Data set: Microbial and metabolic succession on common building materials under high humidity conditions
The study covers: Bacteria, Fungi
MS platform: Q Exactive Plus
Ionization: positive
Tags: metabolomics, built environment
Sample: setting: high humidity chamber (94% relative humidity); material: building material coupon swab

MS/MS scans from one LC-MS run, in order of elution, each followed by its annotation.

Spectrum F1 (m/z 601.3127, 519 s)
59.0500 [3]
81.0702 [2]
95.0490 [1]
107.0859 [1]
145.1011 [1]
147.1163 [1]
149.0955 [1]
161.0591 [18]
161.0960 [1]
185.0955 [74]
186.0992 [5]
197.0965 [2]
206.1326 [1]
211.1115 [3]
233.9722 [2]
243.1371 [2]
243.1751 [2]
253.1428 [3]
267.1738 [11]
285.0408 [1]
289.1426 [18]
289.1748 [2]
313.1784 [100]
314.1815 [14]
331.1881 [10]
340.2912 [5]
Not annotated.

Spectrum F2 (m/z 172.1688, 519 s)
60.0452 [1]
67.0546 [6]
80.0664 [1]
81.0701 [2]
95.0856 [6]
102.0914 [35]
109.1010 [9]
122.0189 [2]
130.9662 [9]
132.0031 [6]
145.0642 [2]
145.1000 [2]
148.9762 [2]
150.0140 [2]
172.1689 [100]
Composition C10H22NO+; not identified further.
Peak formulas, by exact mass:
- 67.0546: C5H7+
- 81.0701: C6H9+ (loss of C4H13NO)
- 95.0856: C7H11+ (loss of C3H11NO)
- 109.1010: C8H13+ (loss of C2H9NO)
- 172.1689: precursor

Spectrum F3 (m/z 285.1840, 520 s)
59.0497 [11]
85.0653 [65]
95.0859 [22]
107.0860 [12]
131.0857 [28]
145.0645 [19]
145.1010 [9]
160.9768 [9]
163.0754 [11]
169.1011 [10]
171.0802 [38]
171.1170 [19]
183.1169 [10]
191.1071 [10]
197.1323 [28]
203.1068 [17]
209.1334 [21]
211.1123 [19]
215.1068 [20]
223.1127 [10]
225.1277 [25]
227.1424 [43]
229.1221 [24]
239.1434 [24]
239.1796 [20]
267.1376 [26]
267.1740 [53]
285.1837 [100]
Composition C19H25O2+; not identified further.
Peak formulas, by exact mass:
- 59.0497: C3H7O+
- 85.0653: C5H9O+
- 95.0859: C7H11+
- 107.0860: C8H11+
- 131.0857: C10H11+
- 145.0645: C10H9O+
- 145.1010: C11H13+
- 163.0754: C10H11O2+
- 169.1011: C13H13+
- 171.0802: C12H11O+
- 171.1170: C13H15+
- 183.1169: C14H15+
- 191.1071: C12H15O2+ (loss of C7H10)
- 197.1323: C15H17+ (loss of C4H8O2)
- 203.1068: C13H15O2+ (loss of C6H10)
- 211.1123: C15H15O+ (loss of C4H10O)
- 215.1068: C14H15O2+ (loss of C5H10)
- 225.1277: C16H17O+ (loss of C3H8O)
- 227.1424: C16H19O+ (loss of C3H6O)
- 229.1221: C15H17O2+ (loss of C4H8)
- 239.1434: C17H19O+ (loss of C2H6O)
- 239.1796: C18H23+ (loss of CH2O2)
- 267.1740: C19H23O+ (loss of H2O)
- 285.1837: precursor

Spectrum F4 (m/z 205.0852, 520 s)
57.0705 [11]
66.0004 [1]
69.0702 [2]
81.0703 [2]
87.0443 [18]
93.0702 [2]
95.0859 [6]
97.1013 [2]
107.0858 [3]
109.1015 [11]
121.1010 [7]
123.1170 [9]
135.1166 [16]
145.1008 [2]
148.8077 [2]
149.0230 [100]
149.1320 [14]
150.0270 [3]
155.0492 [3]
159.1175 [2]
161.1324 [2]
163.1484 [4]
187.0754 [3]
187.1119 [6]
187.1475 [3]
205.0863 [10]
Composition C12H13O3+; not identified further.
Peak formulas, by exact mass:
- 57.0705: C4H9+
- 87.0443: C4H7O2+
- 121.1010: C9H13+ (loss of C3O3)
- 149.0230: C8H5O3+ (loss of C4H8)
- 205.0863: precursor

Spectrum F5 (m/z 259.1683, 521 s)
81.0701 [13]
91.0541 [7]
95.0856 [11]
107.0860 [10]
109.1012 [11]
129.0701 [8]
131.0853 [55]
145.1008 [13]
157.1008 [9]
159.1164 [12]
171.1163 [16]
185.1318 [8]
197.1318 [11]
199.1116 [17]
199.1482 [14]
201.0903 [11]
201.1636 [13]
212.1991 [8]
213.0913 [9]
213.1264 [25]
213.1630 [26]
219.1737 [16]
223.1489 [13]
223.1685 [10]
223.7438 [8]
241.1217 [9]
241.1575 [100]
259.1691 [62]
Composition C17H23O2+; not identified further.
Peak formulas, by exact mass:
- 81.0701: C6H9+
- 91.0541: C7H7+
- 95.0856: C7H11+
- 107.0860: C8H11+
- 109.1012: C8H13+
- 129.0701: C10H9+
- 131.0853: C10H11+
- 145.1008: C11H13+
- 157.1008: C12H13+
- 159.1164: C12H15+
- 171.1163: C13H15+ (loss of C4H8O2)
- 185.1318: C14H17+ (loss of C3H6O2)
- 197.1318: C15H17+ (loss of C2H6O2)
- 199.1116: C14H15O+ (loss of C3H8O)
- 199.1482: C15H19+ (loss of C2H4O2)
- 201.0903: C13H13O2+ (loss of C4H10)
- 201.1636: C15H21+ (loss of C2H2O2)
- 213.1264: C15H17O+ (loss of C2H6O)
- 213.1630: C16H21+ (loss of CH2O2)
- 223.1489: C17H19+ (loss of 2 H2O)
- 241.1575: C17H21O+ (loss of H2O)
- 259.1691: precursor

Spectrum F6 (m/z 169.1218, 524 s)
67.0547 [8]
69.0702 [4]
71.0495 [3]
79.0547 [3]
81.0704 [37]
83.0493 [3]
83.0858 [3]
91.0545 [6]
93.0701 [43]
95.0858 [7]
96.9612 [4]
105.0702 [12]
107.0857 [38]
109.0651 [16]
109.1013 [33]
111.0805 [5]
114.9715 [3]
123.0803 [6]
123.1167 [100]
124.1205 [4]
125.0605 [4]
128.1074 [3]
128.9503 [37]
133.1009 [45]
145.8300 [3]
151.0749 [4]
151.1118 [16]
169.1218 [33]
Ion C10H17O2+, likely [M+H]+ of C10H16O2; structure open.
Peak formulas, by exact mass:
- 67.0547: C5H7+
- 69.0702: C5H9+
- 81.0704: C6H9+ (loss of C4H8O2)
- 91.0545: C7H7+ (loss of C3H10O2)
- 93.0701: C7H9+ (loss of C3H8O2)
- 95.0858: C7H11+ (loss of C3H6O2)
- 105.0702: C8H9+ (loss of C2H8O2)
- 107.0857: C8H11+ (loss of C2H6O2)
- 109.0651: C7H9O+ (loss of C3H8O)
- 109.1013: C8H13+ (loss of C2H4O2)
- 111.0805: C7H11O+ (loss of C3H6O)
- 123.0803: C8H11O+ (loss of C2H6O)
- 123.1167: C9H15+ (loss of CH2O2)
- 125.0605: C7H9O2+ (loss of C3H8)
- 133.1009: C10H13+ (loss of 2 H2O)
- 151.1118: C10H15O+ (loss of H2O)
- 169.1218: precursor

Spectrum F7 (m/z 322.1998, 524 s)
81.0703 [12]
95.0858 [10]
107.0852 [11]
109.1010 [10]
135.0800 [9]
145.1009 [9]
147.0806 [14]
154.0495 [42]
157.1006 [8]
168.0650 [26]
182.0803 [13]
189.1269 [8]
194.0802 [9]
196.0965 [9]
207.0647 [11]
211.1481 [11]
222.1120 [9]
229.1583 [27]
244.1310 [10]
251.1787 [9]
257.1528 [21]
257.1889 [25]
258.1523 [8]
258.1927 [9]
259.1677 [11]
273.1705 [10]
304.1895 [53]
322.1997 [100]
Composition C18H28NO4+; not identified further.
Peak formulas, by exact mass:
- 81.0703: C6H9+
- 95.0858: C7H11+
- 107.0852: C8H11+
- 109.1010: C8H13+
- 135.0800: C9H11O+
- 145.1009: C11H13+
- 147.0806: C10H11O+
- 154.0495: C7H8NO3+
- 157.1006: C12H13+
- 168.0650: C8H10NO3+
- 182.0803: C9H12NO3+
- 189.1269: C13H17O+
- 194.0802: C10H12NO3+
- 196.0965: C10H14NO3+
- 207.0647: C11H11O4+
- 211.1481: C16H19+
- 222.1120: C12H16NO3+
- 229.1583: C16H21O+ (loss of C2H7NO3)
- 257.1528: C17H21O2+ (loss of CH7NO2)
- 304.1895: C18H26NO3+ (loss of H2O)
- 322.1997: precursor
Structure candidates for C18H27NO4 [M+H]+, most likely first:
- CCC1Oc2ccn(OC)c(=O)c2C2C(C)CC(C)C(O)C12C, p=0.19
- none of these, p=0.81

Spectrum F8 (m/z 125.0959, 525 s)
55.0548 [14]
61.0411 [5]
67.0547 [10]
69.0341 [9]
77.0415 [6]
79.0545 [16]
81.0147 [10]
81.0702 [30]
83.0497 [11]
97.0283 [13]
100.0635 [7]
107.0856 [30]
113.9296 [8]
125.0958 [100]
Composition C8H13O+; not identified further. Possibly formed in the source.
Peak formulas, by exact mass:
- 55.0548: C4H7+ (loss of C4H6O)
- 67.0547: C5H7+ (loss of C3H6O)
- 69.0341: C4H5O+ (loss of C4H8)
- 79.0545: C6H7+ (loss of C2H6O)
- 81.0702: C6H9+ (loss of C2H4O)
- 83.0497: C5H7O+ (loss of C3H6)
- 107.0856: C8H11+ (loss of H2O)
- 125.0958: precursor
